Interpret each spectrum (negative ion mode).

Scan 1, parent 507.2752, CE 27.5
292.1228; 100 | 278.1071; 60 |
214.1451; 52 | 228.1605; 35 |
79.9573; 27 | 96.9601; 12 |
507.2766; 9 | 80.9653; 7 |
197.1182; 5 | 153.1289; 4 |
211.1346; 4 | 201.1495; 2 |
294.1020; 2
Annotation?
Not annotated.

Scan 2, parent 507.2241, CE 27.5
137.0244; 100 "C7H5O3-" | 189.0558; 52 "C11H9O3-" |
93.0345; 34 "C6H5O-" | 145.0296; 13 "C9H5O2-" |
409.1506; 9 "C20H25O9- (C6H10O lost)" | 163.0402; 3 |
59.0138; 2
Best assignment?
Best ion formula, uncertain: C26H35O10-. Confidence 0.87.

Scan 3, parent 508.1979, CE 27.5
197.0457; 100 "C9H9O5-" | 72.9930; 52 "C2HO3-" |
179.0352; 47 "C9H7O4-" | 135.0453; 33 "C8H7O2-" |
123.0452; 28 "C7H7O2-" | 148.0406; 18 "C8H6NO2-" |
310.0935; 12 "C14H16NO7-" | 238.1097; 6 |
179.0950; 2
Which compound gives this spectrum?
Formula only (level 4): ion C28H30NO8-; adduct uncertain.

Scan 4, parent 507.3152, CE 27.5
507.3151; 100 "C29H47O5S- precursor" | 96.9600; 31 "HO4S-" |
79.9573; 28 | 80.9650; 21 "HO3S-" |
425.3415; 2 "C29H45O2- (H2O3S lost)" | 373.3124; 2 "C25H41O2-" |
99.8982; 1 | 101.9171; 1 |
204.0535; 1 | 291.7439; 1 |
55.9987; 1 | 64.9690; 1 |
65.0849; 1 | 74.9036; 1
Best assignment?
Likely formula C29H48O5S ([M-H]-, ion C29H47O5S-). Confidence 0.93.

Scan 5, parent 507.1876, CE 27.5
507.1874; 100 "C25H31O11- precursor" | 297.1134; 30 "C18H17O4-" |
59.0138; 16 "C2H3O2-" | 191.0717; 11 "C11H11O3-" |
173.0607; 10 "C11H9O2-" | 327.1233; 9 "C19H19O5-" |
282.0905; 9 "C17H14O4-•" | 71.0139; 7 "C3H3O2-" |
135.0454; 7 "C8H7O2-" | 315.1238; 7 "C18H19O5-" |
345.1373; 7 | 89.0242; 6 "C3H5O3-" |
101.0242; 5 "C4H5O3-" | 123.0450; 5 "C7H7O2-" |
161.0607; 5 "C10H9O2-" | 108.0213; 4 "C6H4O2-•" |
85.0296; 2 "C4H5O2-" | 159.0454; 2 "C10H7O2-" |
109.0295; 2 "C6H5O2-" | 122.0373; 2 |
190.0640; 2 | 185.0610; 2 "C12H9O2-" |
189.0556; 2 "C11H9O3-" | 121.0289; 1 "C7H5O2-" |
172.0527; 1 | 187.0773; 1 "C12H11O2-" |
113.0244; 1 "C5H5O3-" | 203.0707; 1 "C12H11O3-"
Best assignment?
Likely formula C25H32O11 ([M-H]-, ion C25H31O11-). Confidence 0.99.

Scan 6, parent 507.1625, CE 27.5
345.1083; 100 "C17H17N2O6-" | 507.1619; 47 "C23H27N2O11- precursor" |
257.1296; 41 "C15H17N2O2-" | 133.0536; 31 "C8H7NO-•" |
132.0455; 28 "C8H6NO-" | 301.1202; 21 "C16H17N2O4-" |
283.1091; 17 "C16H15N2O3-" | 315.1243; 15 "C18H19O5-" |
177.0432; 10 | 124.0764; 9 "C7H10NO-" |
215.1190; 7 "C13H15N2O-" | 165.0434; 6 |
241.0988; 4 "C14H13N2O2-" | 134.0608; 4 "C8H8NO-" |
175.0765; 2 | 178.0507; 2 |
225.1137; 2 | 209.0338; 2 |
122.0375; 2 | 229.0985; 2 |
257.1549; 2
What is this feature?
Likely formula C23H28N2O11 ([M-H]-, ion C23H27N2O11-). Confidence 0.94.

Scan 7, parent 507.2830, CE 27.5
59.0138; 100 "C2H3O2-" | 447.2608; 81 "C22H39O9- (C2H4O2 lost)" |
89.0243; 38 "C3H5O3-" | 507.2790; 22 "C24H43O11- precursor" |
137.0240; 15 "C7H5O3-" | 71.0137; 11 "C3H3O2-" |
101.0244; 11 "C4H5O3-" | 85.0296; 8 "C4H5O2-" |
113.0243; 8 "C5H5O3-" | 93.0346; 4 |
138.0276; 3 | 83.0139; 3 |
161.0457; 3 | 285.2068; 3 |
73.0295; 2 | 205.0509; 2 |
211.1342; 2 | 87.0086; 2 |
190.0270; 2 | 367.9433; 2
What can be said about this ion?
Formula only (level 4): C22H40O9, [M+CH3COO]-.

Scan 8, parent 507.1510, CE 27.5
507.1510; 100 "C24H27O12- precursor" | 191.0352; 84 "C10H7O4-" |
176.0114; 37 | 165.0556; 22 "C9H9O3-" |
193.0508; 17 "C10H9O4-" | 150.0322; 13 "C8H6O3-•" |
59.0139; 11 "C2H3O2-" | 135.0453; 11 "C8H7O2-" |
89.0243; 9 "C3H5O3-" | 161.0248; 9 "C9H5O3-" |
134.0374; 9 "C8H6O2-•" | 341.1022; 8 "C19H17O6-" |
177.0198; 8 "C9H5O4-" | 178.0272; 8 |
71.0137; 7 "C3H3O2-" | 101.0241; 6 "C4H5O3-" |
389.1223; 5 | 113.0244; 5 "C5H5O3-" |
119.0348; 4 "C4H7O4-" | 149.0603; 4 "C9H9O2-" |
195.0663; 4 "C10H11O4-" | 149.0243; 2 |
282.0890; 2 | 195.0305; 2 |
209.0469; 2 | 72.9930; 2 |
315.1081; 2
What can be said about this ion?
Likely formula C24H28O12 ([M-H]-, ion C24H27O12-). Confidence 0.98.

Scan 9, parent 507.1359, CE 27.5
191.0562; 100 "C7H11O6-" | 315.0727; 15 "C13H15O9-" |
153.0193; 13 "C7H5O4-" | 152.0117; 5 |
109.0293; 3 | 85.0294; 2 |
131.0463; 2
What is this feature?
Best ion formula, uncertain: C20H27O15-. Confidence 0.79.

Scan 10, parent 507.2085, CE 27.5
211.0977; 100 "C11H15O4-" | 59.0138; 96 "C2H3O2-" |
196.0742; 83 "C10H12O4-•" | 447.1884; 33 "C20H31O11- (C2H4O2 lost)" |
181.0505; 19 "C9H9O4-" | 315.1238; 8 |
235.0816; 3 | 105.0191; 3 |
161.0455; 3 | 71.0139; 3
Which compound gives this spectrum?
The ion is C22H35O13-. Confidence 0.96.

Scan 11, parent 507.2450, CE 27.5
447.2242; 100 "C21H35O10- (C2H4O2 lost)" | 101.0244; 22 "C4H5O3-" |
161.0454; 22 "C6H9O5-" | 315.1823; 20 "C16H27O6-" |
71.0138; 16 "C3H3O2-" | 113.0243; 8 "C5H5O3-" |
73.0295; 8 "C3H5O2-" | 89.0243; 6 "C3H5O3-" |
85.0294; 6 "C4H5O2-" | 59.0138; 5 "C2H3O2-" |
159.0300; 4 "C6H7O5-"
Best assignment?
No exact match. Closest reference: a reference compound, CC1(C)C2CC=C(COC3OC(COC4OCC(O)(CO)C4O)C(O)C(O)C3O)C1C2 ([M+CH3COO]- 505.2291), shifted by +2.0157 (+H2). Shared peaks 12, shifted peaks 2. Likely C21H36O10, observed as [M+CH3COO]-.

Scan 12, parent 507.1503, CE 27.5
165.0556; 100 "C9H9O3-" | 193.0507; 93 "C10H9O4-" |
507.1512; 76 "C24H27O12- precursor" | 134.0373; 52 "C8H6O2-•" |
178.0270; 42 "C9H6O4-•" | 341.1027; 38 "C19H17O6-" |
389.1247; 38 "C20H21O8-" | 150.0322; 37 "C8H6O3-•" |
195.0662; 27 "C10H11O4-" | 282.0900; 26 "C17H14O4-•" |
149.0606; 24 "C9H9O2-" | 121.0290; 10 "C7H5O2-" |
180.0425; 8 | 149.0244; 7 "C8H5O3-" |
250.0639; 6 | 164.0475; 6 |
239.0719; 5 "C15H11O3-" | 254.0950; 5 |
267.0648; 4 | 59.0138; 2 |
71.0137; 2 | 137.0244; 2
What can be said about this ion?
Likely formula C24H28O12 ([M-H]-, ion C24H27O12-). Confidence 0.85.

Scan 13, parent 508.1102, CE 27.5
61.9883; 100 | 448.2281; 9 |
59.0138; 5 "C2H3O2-" | 71.0138; 4 |
101.0244; 4 | 464.2610; 2 |
163.0398; 2
What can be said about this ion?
The ion is best explained as C22H22NO13-.

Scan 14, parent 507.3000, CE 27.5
171.1027; 100 "C9H15O3-" | 251.0597; 52 "C9H15O6S-" |
255.2331; 28 "C16H31O2-" | 96.9601; 10 "HO4S-" |
79.9572; 4 | 335.1900; 4
Identity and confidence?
The ion is C25H47O8S-. Class: Fatty Acyls. Confidence 0.95.

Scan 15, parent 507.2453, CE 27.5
349.1871; 100 "C16H29O8-" | 59.0138; 46 "C2H3O2-" |
71.0138; 28 "C3H3O2-" | 101.0243; 28 "C4H5O3-" |
113.0244; 18 "C5H5O3-" | 161.0458; 13 "C6H9O5-" |
85.0294; 10 "C4H5O2-" | 89.0244; 8 "C3H5O3-" |
73.0293; 8 "C3H5O2-" | 263.1142; 7 "C11H19O7-" |
187.1346; 5 "C10H19O3-" | 57.9756; 5 |
99.0089; 3 | 83.0137; 2
Best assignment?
The ion is C23H39O12-. Confidence 1.00.

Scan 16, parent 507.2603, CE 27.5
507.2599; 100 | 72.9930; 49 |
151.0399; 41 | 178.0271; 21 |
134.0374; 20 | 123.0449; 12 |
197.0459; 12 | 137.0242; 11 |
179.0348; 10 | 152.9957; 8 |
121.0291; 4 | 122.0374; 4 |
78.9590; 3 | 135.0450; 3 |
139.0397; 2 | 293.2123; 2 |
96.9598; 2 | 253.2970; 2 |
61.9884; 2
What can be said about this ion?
Unassigned.

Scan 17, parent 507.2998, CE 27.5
171.1027; 100 "C9H15O3-" | 251.0595; 52 "C9H15O6S-" |
255.2330; 28 "C16H31O2-" | 277.2180; 19 "C18H29O2-" |
96.9600; 7 "HO4S-" | 89.0244; 3 |
185.1185; 2 | 499.6799; 2 |
57.0345; 2 | 59.0138; 2 |
75.0087; 2
Annotation?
The ion is C25H47O8S-. Class: Fatty Acyls. Confidence 0.95.

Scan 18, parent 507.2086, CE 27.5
463.2196; 100 "C21H35O11- (CO2 lost)" | 59.0139; 46 "C2H3O2-" |
101.0241; 29 "C4H5O3-" | 447.2214; 28 |
71.0136; 19 "C3H3O2-" | 289.1668; 16 "C14H25O6-" |
73.0294; 15 "C3H5O2-" | 113.0242; 14 "C5H5O3-" |
161.0455; 11 "C6H9O5-" | 89.0245; 11 "C3H5O3-" |
99.0088; 10 "C4H3O3-" | 421.2076; 10 "C19H33O10- (C3H2O3 lost)" |
85.0294; 9 "C4H5O2-" | 315.1819; 8 "C16H27O6-" |
463.1544; 4 | 82.9544; 3 |
159.0294; 3 | 437.7975; 2 |
297.2476; 2 | 163.0397; 2
What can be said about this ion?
The ion is C22H35O13-. Confidence 1.00.

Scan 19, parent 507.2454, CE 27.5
447.2238; 100 "C21H35O10- (C2H4O2 lost)" | 89.0244; 61 "C3H5O3-" |
59.0138; 29 "C2H3O2-" | 71.0138; 26 "C3H3O2-" |
101.0243; 26 "C4H5O3-" | 149.0455; 16 "C5H9O5-" |
88.9881; 14 "C2HO4-" | 99.0088; 13 "C4H3O3-" |
113.0245; 10 "C5H5O3-" | 131.0348; 8 "C5H7O4-" |
161.0455; 7 "C6H9O5-" | 73.0293; 7 "C3H5O2-" |
191.0561; 7 "C7H11O6-" | 85.0295; 5 "C4H5O2-" |
315.1824; 5 "C16H27O6-" | 119.0353; 2
Annotation?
Likely formula C21H36O10 ([M+CH3COO]-, ion C23H39O12-). Class: Prenol lipids. Confidence 0.95.

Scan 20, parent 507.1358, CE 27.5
147.0300; 100 "C5H7O5-" | 129.0193; 74 "C5H5O4-" |
197.0456; 14 "C9H9O5-" | 359.0985; 9 "C15H19O10-" |
85.0295; 8 "C4H5O2-" | 191.0565; 8 "C7H11O6-" |
103.0400; 8 "C4H7O3-" | 179.0343; 8 "C9H7O4-" |
181.0501; 4 | 101.0241; 3 |
72.9931; 3 | 96.9695; 3 |
133.0143; 2 | 135.0447; 2
Best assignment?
Best ion formula, uncertain: C20H27O15-. Confidence 0.51.

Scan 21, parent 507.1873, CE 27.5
145.0295; 100 "C9H5O2-" | 409.1506; 65 "C20H25O9- (C5H6O2 lost)" |
163.0399; 12 "C9H7O3-" | 119.0503; 6 "C8H7O-" |
189.0557; 4 | 117.0342; 3 |
507.1869; 3 "C25H31O11- precursor" | 71.0137; 2
What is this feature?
Likely formula C25H32O11 ([M-H]-, ion C25H31O11-). Confidence 0.94.

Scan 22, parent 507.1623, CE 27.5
345.1094; 100 "C17H17N2O6-" | 507.1620; 42 "C23H27N2O11- precursor" |
257.1299; 42 "C15H17N2O2-" | 133.0533; 31 "C8H7NO-•" |
132.0456; 29 "C8H6NO-" | 301.1196; 24 "C16H17N2O4-" |
283.1083; 18 "C16H15N2O3-" | 177.0435; 11 "C9H7NO3-•" |
124.0770; 10 "C7H10NO-" | 215.1190; 6 "C13H15N2O-" |
134.0609; 4 "C8H8NO-" | 165.0423; 4 |
229.0989; 3 | 178.0508; 2 |
241.0984; 2
Annotation?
Likely formula C23H28N2O11 ([M-H]-, ion C23H27N2O11-). Confidence 0.95.

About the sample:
Organism listed for the study: Coptis chinensis
Acquired on: Q Exactive
Title: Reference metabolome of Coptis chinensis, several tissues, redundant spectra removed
